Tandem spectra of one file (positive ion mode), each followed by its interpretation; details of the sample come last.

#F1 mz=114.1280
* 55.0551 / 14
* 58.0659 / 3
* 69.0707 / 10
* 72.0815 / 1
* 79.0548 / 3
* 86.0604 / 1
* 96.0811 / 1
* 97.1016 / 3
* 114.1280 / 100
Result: Likely formula C7H15N ([M+H]+, ion C7H16N+). Observed at 8.8 min.
Assigned peaks: m/z 114.1280 precursor | m/z 97.1016 C7H13+ | m/z 72.0815 C4H10N+ | m/z 69.0707 C5H9+ | m/z 58.0659 C3H8N+ | m/z 55.0551 C4H7+
Ranked candidates for C7H15N [M+H]+: Azocane, C1CCCNCCC1 0.11 | 2,6-Dimethylpiperidine, CC1CCCC(C)N1 0.05 | 2-ethylpiperidine, CCC1CCCCN1 0.05 | 2,4-dimethylpiperidine, CC1CCNC(C)C1 0.04 | other 0.75

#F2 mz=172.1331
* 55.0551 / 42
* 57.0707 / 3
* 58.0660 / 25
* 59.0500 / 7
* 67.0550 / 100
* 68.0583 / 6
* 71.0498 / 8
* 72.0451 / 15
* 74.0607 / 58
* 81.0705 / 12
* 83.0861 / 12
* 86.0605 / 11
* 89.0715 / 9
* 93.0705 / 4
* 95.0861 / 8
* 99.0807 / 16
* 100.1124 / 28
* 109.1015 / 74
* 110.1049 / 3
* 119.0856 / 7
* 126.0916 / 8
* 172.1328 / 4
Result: Ion formula C9H18NO2+; adduct and structure open. Observed at 8.8 min.
Assigned peaks: m/z 172.1328 precursor | m/z 119.0856 C9H11+ | m/z 109.1015 C8H13+ | m/z 99.0807 C6H11O+ | m/z 95.0861 C7H11+ | m/z 93.0705 C7H9+ | m/z 83.0861 C6H11+ | m/z 81.0705 C6H9+ | m/z 71.0498 C4H7O+ | m/z 67.0550 C5H7+ | m/z 59.0500 C3H7O+ | m/z 55.0551 C4H7+

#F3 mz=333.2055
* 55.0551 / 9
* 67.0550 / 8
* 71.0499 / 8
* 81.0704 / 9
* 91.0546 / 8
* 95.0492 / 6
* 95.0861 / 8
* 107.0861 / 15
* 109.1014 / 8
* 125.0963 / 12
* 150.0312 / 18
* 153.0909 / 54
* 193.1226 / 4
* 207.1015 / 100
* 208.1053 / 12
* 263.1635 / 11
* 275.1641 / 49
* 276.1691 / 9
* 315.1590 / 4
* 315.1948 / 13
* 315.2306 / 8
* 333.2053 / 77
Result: Ion formula C20H29O4+; adduct and structure open. Observed at 8.8 min.
Assigned peaks: m/z 333.2053 precursor | m/z 275.1641 C17H23O3+ | m/z 207.1015 C12H15O3+ | m/z 193.1226 C12H17O2+ | m/z 153.0909 C9H13O2+ | m/z 150.0312 C8H6O3+• | m/z 125.0963 C8H13O+ | m/z 109.1014 C8H13+ | m/z 107.0861 C8H11+ | m/z 95.0861 C7H11+ | m/z 95.0492 C6H7O+ | m/z 91.0546 C7H7+ | m/z 81.0704 C6H9+ | m/z 71.0499 C4H7O+ | m/z 67.0550 C5H7+ | m/z 55.0551 C4H7+

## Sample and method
Study organism: Water
Preparation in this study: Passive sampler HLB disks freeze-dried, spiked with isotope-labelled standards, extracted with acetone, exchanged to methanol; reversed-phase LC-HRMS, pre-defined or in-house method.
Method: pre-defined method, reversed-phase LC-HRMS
Material: river water passive sampler extract
Keywords: Network
MassIVE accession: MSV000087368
